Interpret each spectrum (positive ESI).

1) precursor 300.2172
  60.0813(14) = C3H10N+
  74.0968(4) = C4H12N+
  85.0286(100) = C4H5O2+
  86.0321(5)
  99.0443(14) = C5H7O2+
  112.0756(4) = C6H10NO+
  112.0999(10)
  121.1013(5) = C9H13+
  139.1125(12) = C9H15O+
  153.0291(15)
  157.1225(5) = C9H17O2+
  179.9873(16)
  232.9857(77)
  241.1436(18) = C13H21O4+ (C3H9N lost)
  247.1700(5) = C16H23O2+ (2 H2O + NH3 lost)
  249.1488(5)
  255.1127(8)
  256.0970(5)
  259.7299(4)
  283.1096(5)
  300.2167(53) = precursor
Interpretation: Fragments are those of a acylcarnitine. Mass fits CAR 9:1, C16H29NO4, as [M+H]+. RT = 3.5 min

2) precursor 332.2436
  60.0812(7) = C3H10N+
  85.0286(100) = C4H5O2+
  86.0319(4)
  113.0598(5) = C6H9O2+
  128.9540(4)
  135.1172(5) = C10H15+
  145.0498(11) = C6H9O4+
  332.2433(54) = precursor
Interpretation: [M+H]+ of CAR 10:0;O, C17H33NO5 (rule-based lipid annotation). RT = 3.5 min

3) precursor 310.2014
  60.0813(4) = C3H10N+
  85.0285(100) = C4H5O2+
  86.0319(4)
  93.0699(5) = C7H9+
  121.1014(8) = C9H13+
  149.0963(4) = C10H13O+
  156.0115(7)
  156.0770(5)
  251.1279(5) = C14H19O4+ (C3H9N lost)
  310.2014(26) = precursor
Interpretation: CAR 10:3, C17H27NO4, [M+H]+; acylcarnitine by its class-specific fragments. Double-bond position and branching are not determined. RT = 3.5 min

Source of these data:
Organism or sample type: Homo sapiens
Instrument: Q Exactive
Study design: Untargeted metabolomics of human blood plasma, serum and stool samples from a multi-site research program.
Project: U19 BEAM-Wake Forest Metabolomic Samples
Keywords: Serum, Plasma, Fecal
